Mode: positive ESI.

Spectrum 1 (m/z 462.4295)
81.072 60
95.087 162 C7H11+
109.103 144
119.082 59
121.100 69 C9H13+
123.118 127 C9H15+
135.118 283 C10H15+
137.133 295 C10H17+
149.132 216 C11H17+
161.131 112 C12H17+
163.147 214 C12H19+
165.163 79 C12H21+
175.146 145
177.163 267 C13H21+
179.140 60
189.162 138 C14H21+
191.178 440 C14H23+
192.180 78
203.182 142
207.173 82 C14H23O+
215.175 92
217.191 124
219.210 92 C16H27+
229.195 103 C17H25+
231.209 144 C17H27+
259.237 144
260.243 63
285.253 91
287.277 127
327.303 86
409.380 999 C30H49+ loss of 2 H2O + NH3
410.383 369
425.384 91
427.391 424 C30H51O+ loss of H2O + NH3
428.393 154
444.414 142
Interpretation: Likely formula C30H52O2 ([M+NH4]+, ion C30H56NO2+). Estimated probability 0.95. RT = 13.5 min

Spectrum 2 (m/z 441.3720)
95.087 52 C7H11+
107.085 35 C8H11+
109.101 130 C8H13+
121.102 59 C9H13+
123.117 64 C9H15+
125.101 36
133.102 52 C10H13+
135.119 68
137.131 73 C10H17+
147.117 50 C11H15+
149.132 60 C11H17+
161.132 68 C12H17+
163.147 83 C12H19+
175.151 64
179.140 46
187.144 50
189.163 115 C14H21+
191.180 177 C14H23+
207.172 45 C14H23O+
215.178 77 C16H23+
217.195 94 C16H25+
229.195 47 C17H25+
231.175 36 C16H23O+
235.169 401 C15H23O2+
236.174 37
255.209 44 C19H27+ loss of C11H22O2
257.227 42 C19H29+ loss of C11H20O2
379.327 35
397.345 65 C28H45O+ loss of C2H4O
398.347 42
405.345 35
423.360 311 C30H47O+ loss of H2O
423.403 43
424.363 84
439.354 54
441.373 999 C30H49O2+ (precursor)
Interpretation: Likely formula C30H48O2 ([M+H]+, ion C30H49O2+). Estimated probability 0.93. RT = 13.3 min

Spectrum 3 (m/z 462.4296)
81.072 149
95.087 153 C7H11+
107.087 62 C8H11+
109.102 174 C8H13+
121.102 115 C9H13+
123.117 276 C9H15+
135.117 300 C10H15+
137.132 235 C10H17+
149.131 245 C11H17+
159.118 72 C12H15+
161.130 90 C12H17+
163.148 263 C12H19+
175.148 96 C13H19+
177.162 166 C13H21+
187.148 71 C14H19+
189.161 132
191.178 502 C14H23+
192.182 99
203.178 120 C15H23+
205.194 63 C15H25+
207.172 99 C14H23O+
215.177 82 C16H23+
217.195 155 C16H25+
219.208 92 C16H27+
229.192 95 C17H25+
231.211 101 C17H27+
259.240 111 C19H31+
285.256 74
287.272 61 C21H35+ loss of C9H21NO2
327.303 66
409.381 999 C30H49+ loss of 2 H2O + NH3
410.382 270
411.389 60
427.393 368 C30H51O+ loss of H2O + NH3
428.395 120
444.419 127 C30H54NO+ loss of H2O
Interpretation: Likely formula C30H52O2 ([M+NH4]+, ion C30H56NO2+). Estimated probability 0.95. RT = 13.5 min

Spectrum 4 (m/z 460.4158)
81.072 99
95.085 140 C7H11+
109.102 151 C8H13+
123.117 105 C9H15+
127.112 95 C8H15O+
135.118 110 C10H15+
137.132 153 C10H17+
147.116 74 C11H15+
149.131 147 C11H17+
151.149 74 C11H19+
161.131 80 C12H17+
165.090 226 C10H13O2+
175.146 100 C13H19+
177.163 73 C13H21+
189.162 88 C14H21+
191.178 281 C14H23+
192.182 73
193.160 66 C13H21O+
201.162 79 C15H21+
203.179 189 C15H23+
205.192 185 C15H25+
217.195 106 C16H25+
229.195 151 C17H25+
231.136 94 C15H19O2+
247.204 126 C17H27O+
259.205 68 C18H27O+
407.368 89 C30H47+ loss of 2 H2O + NH3
423.325 239
423.358 144
424.328 127
424.361 98
425.379 999 C30H49O+ loss of H2O + NH3
426.382 282
443.387 284 C30H51O2+ loss of NH3
444.388 140
460.419 79 C30H54NO2+ (precursor)
Interpretation: Likely formula C30H50O2 ([M+NH4]+, ion C30H54NO2+). Estimated probability 0.95. RT = 13.8 min

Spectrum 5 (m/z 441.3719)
95.088 44
107.085 22 C8H11+
109.102 54 C8H13+
123.117 23 C9H15+
133.099 19
135.114 23
147.117 44 C11H15+
149.131 39 C11H17+
159.119 26
161.131 29 C12H17+
163.145 32
165.129 28
173.130 41 C13H17+
175.148 52 C13H19+
177.164 28 C13H21+
179.139 48
189.163 31 C14H21+
191.142 35 C13H19O+
191.177 36 C14H23+
205.159 19 C14H21O+
205.190 30
207.173 22 C14H23O+
219.171 19
219.211 17 C16H27+
221.150 24
259.198 21
259.234 18
395.369 25 C29H47+ loss of CH2O2
405.343 19
413.374 23 C29H49O+ loss of CO
414.375 21
423.360 147 C30H47O+ loss of H2O
424.362 36
425.374 39
439.399 22
441.371 999 C30H49O2+ (precursor)
Interpretation: Ion formula C30H49O2+; adduct and structure open. Estimated probability 1.00. RT = 13.1 min

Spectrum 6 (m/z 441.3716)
95.088 40
107.084 46 C8H11+
109.102 74 C8H13+
123.115 52 C9H15+
135.116 52 C10H15+
147.117 40 C11H15+
149.130 54 C11H17+
159.114 36
161.132 104 C12H17+
163.147 71 C12H19+
165.127 50 C11H17O+
173.130 32 C13H17+
175.150 32
177.160 38
179.144 34 C12H19O+
187.144 32
189.164 40 C14H21+
191.143 70 C13H19O+
191.177 92 C14H23+
201.163 32 C15H21+
203.143 38 C14H19O+
205.159 54 C14H21O+
205.193 47 C15H25+
219.207 29
221.152 60 C14H21O2+
229.193 29 C17H25+
231.209 32 C17H27+
395.367 70 C29H47+ loss of CH2O2
405.350 41 C30H45+ loss of 2 H2O
413.373 45 C29H49O+ loss of CO
413.399 35
423.359 171 C30H47O+ loss of H2O
423.399 29
424.365 57
425.371 31
441.371 999 C30H49O2+ (precursor)
Interpretation: Ion formula C30H49O2+; adduct and structure open. Estimated probability 1.00. RT = 13.0 min

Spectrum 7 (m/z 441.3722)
81.073 59
95.087 108 C7H11+
107.088 56
109.102 162 C8H13+
123.117 116 C9H15+
135.118 99 C10H15+
137.130 52
147.117 130 C11H15+
149.132 121 C11H17+
161.130 147 C12H17+
163.149 99 C12H19+
165.125 88 C11H17O+
175.148 57 C13H19+
177.162 93 C13H21+
179.145 97
187.148 81 C14H19+
189.166 77 C14H21+
191.142 177 C13H19O+
191.177 169 C14H23+
203.140 57
205.158 87 C14H21O+
207.141 59
215.175 63
217.197 86 C16H25+
219.208 60 C16H27+
221.154 81 C14H21O2+
223.170 68 C14H23O2+
231.174 52 C16H23O+
259.201 58
395.368 86 C29H47+ loss of CH2O2
405.349 101 C30H45+ loss of 2 H2O
413.376 114 C29H49O+ loss of CO
423.361 380 C30H47O+ loss of H2O
424.365 129
425.374 67
441.371 999 C30H49O2+ (precursor)
Interpretation: Ion formula C30H49O2+; adduct and structure open. Estimated probability 1.00. RT = 13.0 min

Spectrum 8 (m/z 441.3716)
95.088 66
109.101 92 C8H13+
123.117 90 C9H15+
125.135 41
135.116 62 C10H15+
137.134 76 C10H17+
147.115 146 C11H15+
149.132 102 C11H17+
161.130 72
163.150 91
165.129 40 C11H17O+
175.146 48 C13H19+
177.162 86 C13H21+
179.144 62 C12H19O+
189.162 73 C14H21+
191.143 80 C13H19O+
191.179 160 C14H23+
203.140 55
205.158 65 C14H21O+
205.193 113 C15H25+
207.139 43 C13H19O2+
217.197 53 C16H25+
219.207 51
221.158 67
223.173 53
231.205 36
233.230 44
245.223 43
273.256 64 C20H33+ loss of C10H16O2
395.360 54
405.354 58 C30H45+ loss of 2 H2O
413.386 36
423.359 368 C30H47O+ loss of H2O
424.369 110
425.375 57
441.373 999 C30H49O2+ (precursor)
Interpretation: Ion formula C30H49O2+; adduct and structure open. Likely class: Prenol lipids. Estimated probability 1.00. RT = 13.0 min

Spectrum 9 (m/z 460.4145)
95.087 171 C7H11+
109.102 163 C8H13+
121.101 115 C9H13+
123.116 129 C9H15+
127.111 176 C8H15O+
135.115 86 C10H15+
137.132 148 C10H17+
147.118 71 C11H15+
149.133 95 C11H17+
151.146 90 C11H19+
161.132 120 C12H17+
163.147 97 C12H19+
165.162 66 C12H21+
173.134 92 C13H17+
175.146 125 C13H19+
177.163 127 C13H21+
189.163 114 C14H21+
191.142 103 C13H19O+
191.179 362 C14H23+
203.178 174 C15H23+
205.194 71 C15H25+
217.196 140 C16H25+
221.190 67 C15H25O+
229.193 76 C17H25+
247.207 74 C17H27O+
259.205 96 C18H27O+
287.237 71 C20H31O+ loss of C10H23NO
301.254 74 C21H33O+ loss of C9H21NO
407.365 110 C30H47+ loss of 2 H2O + NH3
423.355 71
424.358 68
425.379 999 C30H49O+ loss of H2O + NH3
426.380 299
443.388 347 C30H51O2+ loss of NH3
444.390 142
460.417 66 C30H54NO2+ (precursor)
Interpretation: Ion formula C30H54NO2+; adduct and structure open. Estimated probability 1.00. RT = 13.8 min

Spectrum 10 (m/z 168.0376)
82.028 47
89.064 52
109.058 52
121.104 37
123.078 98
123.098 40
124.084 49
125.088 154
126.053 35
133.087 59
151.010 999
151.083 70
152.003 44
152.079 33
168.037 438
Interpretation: Unassigned. RT = 13.5 min

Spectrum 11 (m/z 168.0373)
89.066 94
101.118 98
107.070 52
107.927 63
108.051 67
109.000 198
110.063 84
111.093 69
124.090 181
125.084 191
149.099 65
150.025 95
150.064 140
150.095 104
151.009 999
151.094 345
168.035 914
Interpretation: Unassigned. RT = 13.0 min

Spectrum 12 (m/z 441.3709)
95.085 132 C7H11+
107.085 96 C8H11+
109.103 124
121.100 150 C9H13+
123.119 120
125.135 116
133.099 76
135.117 142 C10H15+
147.117 159 C11H15+
149.132 218 C11H17+
159.118 78 C12H15+
161.133 254 C12H17+
163.147 112 C12H19+
173.132 121 C13H17+
175.147 108 C13H19+
177.161 98
179.141 99 C12H19O+
189.163 151 C14H21+
191.142 103 C13H19O+
191.178 229 C14H23+
203.143 106 C14H19O+
203.177 77 C15H23+
205.159 79 C14H21O+
205.195 106 C15H25+
207.134 84
217.191 81
219.211 112 C16H27+
221.150 113
223.170 198 C14H23O2+
233.225 72 C17H29+
395.367 150 C29H47+ loss of CH2O2
405.350 119 C30H45+ loss of 2 H2O
413.380 139 C29H49O+ loss of CO
423.362 490 C30H47O+ loss of H2O
424.361 106
441.371 999 C30H49O2+ (precursor)
Interpretation: Ion formula C30H49O2+; adduct and structure open. Likely class: Prenol lipids. Estimated probability 1.00. RT = 13.0 min

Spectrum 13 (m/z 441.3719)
95.087 30 C7H11+
107.089 37
109.102 69 C8H13+
119.086 34 C9H11+
123.116 41 C9H15+
133.098 33
135.117 83 C10H15+
147.116 47 C11H15+
149.133 59 C11H17+
161.134 39
163.146 38
179.139 29
187.149 32 C14H19+
189.163 146 C14H21+
191.179 89 C14H23+
201.163 32 C15H21+
203.177 37 C15H23+
207.178 30
215.177 31 C16H23+
217.194 131 C16H25+
221.153 34 C14H21O2+
229.196 29 C17H25+
235.168 281 C15H23O2+
236.172 46
243.210 35 C18H27+ loss of C12H22O2
257.226 53 C19H29+ loss of C11H20O2
269.226 29 C20H29+ loss of C10H20O2
379.332 56 C28H43+ loss of C2H6O2
380.334 26
397.342 72 C28H45O+ loss of C2H4O
405.351 42 C30H45+ loss of 2 H2O
423.362 184 C30H47O+ loss of H2O
424.365 83
425.375 31
439.358 36
441.375 999 C30H49O2+ (precursor)
Interpretation: Ion formula C30H49O2+; adduct and structure open. Likely class: Prenol lipids. Estimated probability 1.00. RT = 13.3 min

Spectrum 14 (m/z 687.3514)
107.051 15 C7H7O+
177.126 13
283.169 12
293.152 17
311.163 31
312.162 17
333.145 49
334.149 13
365.171 14
393.165 183
394.173 53
493.219 16
499.276 17 C31H40NaO4+ loss of C8H12O5
527.275 162
528.277 64
529.280 11
587.298 335
588.301 127
589.308 22
687.350 999 C39H52NaO9+ (precursor)
Interpretation: Likely formula C39H52O9 ([M+Na]+, ion C39H52NaO9+). Estimated probability 0.97. RT = 13.0 min

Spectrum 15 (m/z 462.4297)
81.072 105
95.086 181 C7H11+
107.087 66 C8H11+
109.101 192 C8H13+
111.117 100 C8H15+
121.101 119 C9H13+
123.117 144 C9H15+
135.115 296 C10H15+
137.132 270 C10H17+
149.132 223 C11H17+
161.135 111
163.149 195 C12H19+
175.148 80 C13H19+
177.163 207 C13H21+
179.178 100 C13H23+
189.164 169 C14H21+
191.179 538 C14H23+
192.184 85
193.190 68
203.179 90 C15H23+
205.194 91 C15H25+
207.175 125 C14H23O+
215.179 66 C16H23+
217.195 137 C16H25+
219.211 79 C16H27+
229.196 133 C17H25+
231.212 89 C17H27+
259.240 105 C19H31+
285.255 91
287.272 71 C21H35+ loss of C9H21NO2
313.283 89
409.380 999 C30H49+ loss of 2 H2O + NH3
410.382 315
427.392 315 C30H51O+ loss of H2O + NH3
428.396 129
444.424 76 C30H54NO+ loss of H2O
Interpretation: Likely formula C30H52O2 ([M+NH4]+, ion C30H56NO2+). Estimated probability 0.95. RT = 13.5 min

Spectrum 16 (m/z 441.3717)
95.087 39 C7H11+
107.087 54 C8H11+
109.102 120 C8H13+
121.101 69 C9H13+
123.116 61 C9H15+
125.097 39 C8H13O+
135.117 59 C10H15+
137.134 73
147.121 55
149.132 96 C11H17+
159.116 105 C12H15+
161.133 104 C12H17+
163.149 39 C12H19+
175.149 80 C13H19+
179.145 53
187.148 81 C14H19+
189.163 186 C14H21+
191.177 295 C14H23+
201.161 68
203.178 62 C15H23+
205.196 48 C15H25+
215.181 141 C16H23+
217.195 150 C16H25+
221.152 44 C14H21O2+
233.190 68 C16H25O+
235.167 274 C15H23O2+
236.170 43
257.224 43 C19H29+ loss of C11H20O2
269.223 41 C20H29+ loss of C10H20O2
379.337 50 C28H43+ loss of C2H6O2
397.342 120 C28H45O+ loss of C2H4O
405.354 50 C30H45+ loss of 2 H2O
423.361 358 C30H47O+ loss of H2O
424.366 123
439.361 59
441.370 999 C30H49O2+ (precursor)
Interpretation: Ion formula C30H49O2+; adduct and structure open. Estimated probability 1.00. RT = 13.3 min

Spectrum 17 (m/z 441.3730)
95.086 135 C7H11+
107.084 58 C8H11+
109.103 139 C8H13+
119.085 88 C9H11+
121.101 67 C9H13+
123.116 116 C9H15+
135.116 82 C10H15+
147.117 80 C11H15+
149.132 198 C11H17+
159.117 66 C12H15+
161.133 236 C12H17+
163.146 121 C12H19+
165.126 74 C11H17O+
173.133 131 C13H17+
175.148 118 C13H19+
177.164 125 C13H21+
179.142 94 C12H19O+
187.148 75 C14H19+
189.163 87 C14H21+
191.143 150 C13H19O+
191.178 169 C14H23+
203.140 94
203.178 62 C15H23+
205.159 209 C14H21O+
207.135 57 C13H19O2+
219.206 61
221.153 113 C14H21O2+
223.168 145 C14H23O2+
299.233 57 C21H31O+ loss of C9H18O
395.364 157 C29H47+ loss of CH2O2
405.350 112 C30H45+ loss of 2 H2O
413.374 126 C29H49O+ loss of CO
423.361 453 C30H47O+ loss of H2O
424.365 165
425.368 97
441.373 999 C30H49O2+ (precursor)
Interpretation: Ion formula C30H49O2+; adduct and structure open. Likely class: Prenol lipids. Estimated probability 1.00. RT = 13.0 min

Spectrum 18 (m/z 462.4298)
81.073 150
95.086 166 C7H11+
107.086 118 C8H11+
109.101 194 C8H13+
111.116 101 C8H15+
121.100 123 C9H13+
123.117 249 C9H15+
135.117 296 C10H15+
137.132 278 C10H17+
147.116 76 C11H15+
149.131 267 C11H17+
151.148 115 C11H19+
161.131 142 C12H17+
163.147 274 C12H19+
177.162 265 C13H21+
179.143 102 C12H19O+
187.149 78 C14H19+
189.163 179 C14H21+
191.178 656 C14H23+
203.178 151 C15H23+
207.172 141 C14H23O+
215.179 129 C16H23+
217.192 145 C16H25+
219.209 103 C16H27+
229.195 91 C17H25+
231.211 144 C17H27+
259.245 164 C19H31+
273.259 84 C20H33+ loss of C10H23NO2
285.253 92
327.306 96
409.383 999 C30H49+ loss of 2 H2O + NH3
410.382 314 C29H48N+ loss of CH8O2
411.388 92
427.392 389 C30H51O+ loss of H2O + NH3
428.395 135
444.422 171 C30H54NO+ loss of H2O
Interpretation: Ion formula C30H56NO2+; adduct and structure open. Estimated probability 0.95. RT = 13.5 min

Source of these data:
Acquired on: Maxis II q-TOF
Preparation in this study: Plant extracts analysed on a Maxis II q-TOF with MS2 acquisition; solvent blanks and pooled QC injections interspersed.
Run type: pooled QC
Project: Various plant parts
